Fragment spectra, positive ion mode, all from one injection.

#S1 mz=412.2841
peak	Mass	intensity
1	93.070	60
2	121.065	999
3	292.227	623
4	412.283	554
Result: C26H38NO3+; most likely C26H37NO3 as [M+H]+. No structure assigned. Retention 4.5 min.
Peaks: 412.283 C26H38NO3+ (precursor) | 292.227 C18H30NO2+ | 121.065 C8H9O+ | 93.070 C7H9+

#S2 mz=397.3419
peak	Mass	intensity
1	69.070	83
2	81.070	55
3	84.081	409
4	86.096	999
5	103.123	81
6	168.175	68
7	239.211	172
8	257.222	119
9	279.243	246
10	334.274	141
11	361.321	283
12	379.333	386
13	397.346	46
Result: C23H45N2O3+; most likely C23H44N2O3 as [M+H]+. No structure assigned. Retention 4.6 min.
Peaks: 397.346 C23H45N2O3+ (precursor) | 379.333 C23H43N2O2+ (loss of H2O) | 361.321 C23H41N2O+ (loss of 2 H2O) | 334.274 C21H36NO2+ (loss of C2H9NO) | 279.243 C17H31N2O+ | 257.222 C14H29N2O2+ | 239.211 C14H27N2O+ | 168.175 C11H22N+ | 103.123 C5H15N2+ | 86.096 C5H12N+ | 84.081 C5H10N+ | 81.070 C6H9+ | 69.070 C5H9+

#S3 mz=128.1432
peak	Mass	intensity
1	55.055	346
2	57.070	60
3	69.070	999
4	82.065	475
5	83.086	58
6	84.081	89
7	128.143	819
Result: The ion is C8H18N+. Retention 4.6 min.
Peaks: 128.143 C8H18N+ (precursor) | 84.081 C5H10N+ (loss of C3H8) | 83.086 C6H11+ (loss of C2H7N) | 69.070 C5H9+ (loss of C3H9N) | 57.070 C4H9+ (loss of C4H9N) | 55.055 C4H7+ (loss of C4H11N)

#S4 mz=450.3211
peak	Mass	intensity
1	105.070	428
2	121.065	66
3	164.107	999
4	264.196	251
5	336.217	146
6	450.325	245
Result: Level 4: C26H44NO5+. Retention 4.6 min.
Peaks: 450.325 C26H44NO5+ (precursor) | 336.217 C19H30NO4+ | 264.196 C16H26NO2+ | 164.107 C10H14NO+ | 121.065 C8H9O+ | 105.070 C8H9+

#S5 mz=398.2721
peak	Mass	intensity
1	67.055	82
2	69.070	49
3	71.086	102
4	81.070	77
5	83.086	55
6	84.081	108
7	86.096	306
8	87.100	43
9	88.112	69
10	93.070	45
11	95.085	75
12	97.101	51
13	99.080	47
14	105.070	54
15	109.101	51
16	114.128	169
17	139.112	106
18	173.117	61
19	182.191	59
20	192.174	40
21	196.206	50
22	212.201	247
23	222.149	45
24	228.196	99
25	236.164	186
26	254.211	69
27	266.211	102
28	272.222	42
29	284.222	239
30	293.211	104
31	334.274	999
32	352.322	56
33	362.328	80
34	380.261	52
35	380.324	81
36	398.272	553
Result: Level 4: C22H39NO3S | [M+H]+. Retention 4.6 min.
Peaks: 398.272 C22H40NO3S+ (precursor) | 380.261 C22H38NO2S+ (loss of H2O) | 334.274 C21H36NO2+ (loss of CH4OS) | 293.211 C18H29O3+ | 284.222 C16H30NO3+ | 272.222 C15H30NO3+ | 266.211 C16H28NO2+ | 254.211 C15H28NO2+ | 236.164 C14H22NO2+ | 228.196 C13H26NO2+ | 222.149 C13H20NO2+ | 212.201 C13H26NO+ | 196.206 C13H26N+ | 192.174 C13H22N+ | 182.191 C12H24N+ | 173.117 C9H17O3+ | 139.112 C9H15O+ | 114.128 C7H16N+ | 109.101 C8H13+ | 105.070 C8H9+ | 99.080 C6H11O+ | 97.101 C7H13+ | 95.085 C7H11+ | 93.070 C7H9+ | 88.112 C5H14N+ | 86.096 C5H12N+ | 84.081 C5H10N+ | 83.086 C6H11+ | 81.070 C6H9+ | 71.086 C5H11+ | 69.070 C5H9+ | 67.055 C5H7+

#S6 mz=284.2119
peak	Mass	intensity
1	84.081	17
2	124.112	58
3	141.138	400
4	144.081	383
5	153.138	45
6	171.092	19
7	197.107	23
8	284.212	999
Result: C18H26N3+; most likely C18H25N3 as [M+H]+. No structure assigned. Class: Indoles and derivatives. Retention 4.6 min.
Possible structures for C18H25N3 [M+H]+ (probability): CC(C)C1CN2Cc3[nH]c4ccccc4c3CC2CN1C: 0.13 | CCCNC1CCN2CCc3c([nH]c4ccccc34)C2C1: 0.07 | CC(C)NC1CCN2CCc3c([nH]c4ccccc34)C2C1 (in silico): 0.07 | not listed: 0.73
Peaks: 284.212 C18H26N3+ (precursor) | 197.107 C13H13N2+ (loss of C5H13N) | 171.092 C11H11N2+ | 153.138 C9H17N2+ | 144.081 C10H10N+ | 141.138 C8H17N2+ | 124.112 C8H14N+ | 84.081 C5H10N+

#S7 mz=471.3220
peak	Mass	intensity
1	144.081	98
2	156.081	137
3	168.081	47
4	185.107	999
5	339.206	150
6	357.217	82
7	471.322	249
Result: Tentative composition C28H43N2O4+. Retention 4.6 min.
Peaks: 471.322 C28H43N2O4+ (precursor) | 357.217 C21H29N2O3+ | 339.206 C21H27N2O2+ | 185.107 C12H13N2+ | 168.081 C12H10N+ | 156.081 C11H10N+ | 144.081 C10H10N+

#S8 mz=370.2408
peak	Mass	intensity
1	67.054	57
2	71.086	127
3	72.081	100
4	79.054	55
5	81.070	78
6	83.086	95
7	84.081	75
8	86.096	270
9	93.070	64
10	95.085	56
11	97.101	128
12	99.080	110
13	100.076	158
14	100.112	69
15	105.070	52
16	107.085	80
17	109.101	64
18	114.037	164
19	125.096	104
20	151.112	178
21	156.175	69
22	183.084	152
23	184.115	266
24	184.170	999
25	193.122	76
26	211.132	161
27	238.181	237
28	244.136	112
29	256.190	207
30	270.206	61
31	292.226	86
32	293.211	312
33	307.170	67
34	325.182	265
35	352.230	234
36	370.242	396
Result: Tentative composition C20H36NO3S+. Retention 4.6 min.
Peaks: 370.242 C20H36NO3S+ (precursor) | 352.230 C20H34NO2S+ (loss of H2O) | 325.182 C18H29O3S+ (loss of C2H7N) | 293.211 C18H29O3+ (loss of C2H7NS) | 292.226 C18H30NO2+ (loss of C2H6OS) | 270.206 C15H28NO3+ | 256.190 C14H26NO3+ | 244.136 C12H22NO2S+ | 238.181 C14H24NO2+ | 211.132 C12H19O3+ | 193.122 C12H17O2+ | 184.170 C11H22NO+ | 184.115 C10H18NS+ | 183.084 C10H15OS+ | 156.175 C10H22N+ | 151.112 C10H15O+ | 125.096 C8H13O+ | 114.037 C5H8NS+ | 109.101 C8H13+ | 107.085 C8H11+ | 105.070 C8H9+ | 100.112 C6H14N+ | 100.076 C5H10NO+ | 99.080 C6H11O+ | 97.101 C7H13+ | 95.085 C7H11+ | 93.070 C7H9+ | 86.096 C5H12N+ | 84.081 C5H10N+ | 83.086 C6H11+ | 81.070 C6H9+ | 79.054 C6H7+ | 72.081 C4H10N+ | 71.086 C5H11+ | 67.054 C5H7+

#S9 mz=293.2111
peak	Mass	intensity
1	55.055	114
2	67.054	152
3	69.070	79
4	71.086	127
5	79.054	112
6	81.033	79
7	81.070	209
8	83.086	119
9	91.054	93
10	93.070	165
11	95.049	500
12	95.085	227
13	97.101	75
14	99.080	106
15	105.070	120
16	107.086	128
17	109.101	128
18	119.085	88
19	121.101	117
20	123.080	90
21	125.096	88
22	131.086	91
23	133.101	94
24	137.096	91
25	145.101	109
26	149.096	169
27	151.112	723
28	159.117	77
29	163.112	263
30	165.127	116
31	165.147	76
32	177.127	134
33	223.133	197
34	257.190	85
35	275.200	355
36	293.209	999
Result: Not annotated. Retention 4.6 min.

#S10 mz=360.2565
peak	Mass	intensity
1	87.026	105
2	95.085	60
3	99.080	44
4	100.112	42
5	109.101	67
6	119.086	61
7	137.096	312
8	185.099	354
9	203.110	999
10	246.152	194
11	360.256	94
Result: Tentative composition C19H38NO3S+. Retention 4.6 min.
Peaks: 360.256 C19H38NO3S+ (precursor) | 246.152 C12H24NO2S+ | 203.110 C10H19O2S+ | 185.099 C10H17OS+ | 137.096 C9H13O+ | 119.086 C9H11+ | 109.101 C8H13+ | 100.112 C6H14N+ | 99.080 C6H11O+ | 95.085 C7H11+ | 87.026 C4H7S+

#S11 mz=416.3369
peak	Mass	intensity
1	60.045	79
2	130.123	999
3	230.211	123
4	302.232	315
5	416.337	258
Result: Formula only (level 4): ion C23H46NO5+; adduct uncertain. Retention 4.6 min.
Peaks: 416.337 C23H46NO5+ (precursor) | 302.232 C16H32NO4+ | 230.211 C13H28NO2+ | 130.123 C7H16NO+ | 60.045 C2H6NO+

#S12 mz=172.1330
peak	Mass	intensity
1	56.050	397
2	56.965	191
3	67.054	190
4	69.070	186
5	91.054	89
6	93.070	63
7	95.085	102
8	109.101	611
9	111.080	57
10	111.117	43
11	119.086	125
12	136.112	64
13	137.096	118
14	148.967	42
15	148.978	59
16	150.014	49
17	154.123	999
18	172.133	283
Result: C9H18NO2+; most likely C9H17NO2 as [M+H]+. No structure assigned. Retention 4.7 min.
Peaks: 172.133 C9H18NO2+ (precursor) | 154.123 C9H16NO+ (loss of H2O) | 137.096 C9H13O+ (loss of H2O + NH3) | 136.112 C9H14N+ (loss of 2 H2O) | 119.086 C9H11+ (loss of 2 H2O + NH3) | 111.117 C8H15+ (loss of CH3NO2) | 111.080 C7H11O+ (loss of C2H7NO) | 109.101 C8H13+ (loss of CH5NO2) | 95.085 C7H11+ (loss of C2H7NO2) | 93.070 C7H9+ (loss of C2H9NO2) | 91.054 C7H7+ (loss of C2H11NO2) | 69.070 C5H9+ | 67.054 C5H7+ | 56.050 C3H6N+

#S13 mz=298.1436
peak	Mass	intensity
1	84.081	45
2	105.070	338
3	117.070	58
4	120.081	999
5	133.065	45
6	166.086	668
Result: C18H20NO3+; most likely C18H19NO3 as [M+H]+. No structure assigned. Class: Carboxylic acids and derivatives. Retention 4.7 min.
Peaks: 166.086 C9H12NO2+ | 133.065 C9H9O+ | 120.081 C8H10N+ | 117.070 C9H9+ | 105.070 C8H9+ | 84.081 C5H10N+

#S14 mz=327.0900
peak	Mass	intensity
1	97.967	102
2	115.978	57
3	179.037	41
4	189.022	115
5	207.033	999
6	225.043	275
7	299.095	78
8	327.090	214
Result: Not annotated. Retention 4.7 min.

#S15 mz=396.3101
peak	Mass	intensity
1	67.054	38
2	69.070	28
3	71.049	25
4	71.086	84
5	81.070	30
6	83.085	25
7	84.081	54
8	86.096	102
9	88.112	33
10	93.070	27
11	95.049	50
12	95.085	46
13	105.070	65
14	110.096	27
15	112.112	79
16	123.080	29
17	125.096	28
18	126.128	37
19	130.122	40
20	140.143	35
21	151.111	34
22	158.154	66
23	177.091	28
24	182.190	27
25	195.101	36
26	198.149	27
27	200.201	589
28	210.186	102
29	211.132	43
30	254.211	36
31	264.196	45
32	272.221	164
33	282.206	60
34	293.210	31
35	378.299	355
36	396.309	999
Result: Tentative composition C23H42NO4+. Retention 4.7 min.
Peaks: 396.309 C23H42NO4+ (precursor) | 378.299 C23H40NO3+ (loss of H2O) | 293.210 C18H29O3+ | 282.206 C16H28NO3+ | 272.221 C15H30NO3+ | 264.196 C16H26NO2+ | 254.211 C15H28NO2+ | 211.132 C12H19O3+ | 210.186 C13H24NO+ | 200.201 C12H26NO+ | 198.149 C11H20NO2+ | 195.101 C11H15O3+ | 182.190 C12H24N+ | 177.091 C11H13O2+ | 158.154 C9H20NO+ | 151.111 C10H15O+ | 140.143 C9H18N+ | 130.122 C7H16NO+ | 126.128 C8H16N+ | 125.096 C8H13O+ | 123.080 C8H11O+ | 112.112 C7H14N+ | 110.096 C7H12N+ | 105.070 C8H9+ | 95.085 C7H11+ | 95.049 C6H7O+ | 93.070 C7H9+ | 88.112 C5H14N+ | 86.096 C5H12N+ | 84.081 C5H10N+ | 83.085 C6H11+ | 81.070 C6H9+ | 71.086 C5H11+ | 71.049 C4H7O+ | 69.070 C5H9+ | 67.054 C5H7+

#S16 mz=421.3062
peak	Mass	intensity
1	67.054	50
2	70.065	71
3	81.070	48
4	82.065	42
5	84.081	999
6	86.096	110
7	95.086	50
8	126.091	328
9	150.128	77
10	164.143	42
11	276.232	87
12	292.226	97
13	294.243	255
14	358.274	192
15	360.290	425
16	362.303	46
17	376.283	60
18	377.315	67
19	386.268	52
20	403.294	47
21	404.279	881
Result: The ion is C24H41N2O4+. Retention 4.7 min.
Peaks: 404.279 C24H38NO4+ (loss of NH3) | 403.294 C24H39N2O3+ (loss of H2O) | 386.268 C24H36NO3+ (loss of H2O + NH3) | 377.315 C23H41N2O2+ (loss of CO2) | 376.283 C23H38NO3+ (loss of CH3NO) | 360.290 C23H38NO2+ (loss of CH3NO2) | 358.274 C23H36NO2+ (loss of CH5NO2) | 294.243 C18H32NO2+ | 292.226 C18H30NO2+ | 276.232 C18H30NO+ | 164.143 C11H18N+ | 150.128 C10H16N+ | 126.091 C7H12NO+ | 95.086 C7H11+ | 86.096 C5H12N+ | 84.081 C5H10N+ | 82.065 C5H8N+ | 81.070 C6H9+ | 70.065 C4H8N+ | 67.054 C5H7+

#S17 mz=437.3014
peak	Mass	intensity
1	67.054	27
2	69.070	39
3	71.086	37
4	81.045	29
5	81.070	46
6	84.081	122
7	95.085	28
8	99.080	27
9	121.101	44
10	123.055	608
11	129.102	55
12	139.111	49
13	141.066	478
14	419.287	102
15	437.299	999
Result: C24H41N2O5+; most likely C24H40N2O5 as [M+H]+. No structure assigned. Retention 4.7 min.
Peaks: 437.299 C24H41N2O5+ (precursor) | 141.066 C6H9N2O2+ | 139.111 C9H15O+ | 129.102 C6H13N2O+ | 123.055 C6H7N2O+ | 121.101 C9H13+ | 99.080 C6H11O+ | 95.085 C7H11+ | 84.081 C5H10N+ | 81.070 C6H9+ | 81.045 C4H5N2+ | 71.086 C5H11+ | 69.070 C5H9+ | 67.054 C5H7+

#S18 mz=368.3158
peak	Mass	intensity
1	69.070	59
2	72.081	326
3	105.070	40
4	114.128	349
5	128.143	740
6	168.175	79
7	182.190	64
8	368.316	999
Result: Tentative composition C22H42NO3+. Retention 4.7 min.
Peaks: 368.316 C22H42NO3+ (precursor) | 182.190 C12H24N+ | 168.175 C11H22N+ | 128.143 C8H18N+ | 114.128 C7H16N+ | 105.070 C8H9+ | 72.081 C4H10N+ | 69.070 C5H9+

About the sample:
Source given for the study: environmental samples
MS platform: Q Exactive
Study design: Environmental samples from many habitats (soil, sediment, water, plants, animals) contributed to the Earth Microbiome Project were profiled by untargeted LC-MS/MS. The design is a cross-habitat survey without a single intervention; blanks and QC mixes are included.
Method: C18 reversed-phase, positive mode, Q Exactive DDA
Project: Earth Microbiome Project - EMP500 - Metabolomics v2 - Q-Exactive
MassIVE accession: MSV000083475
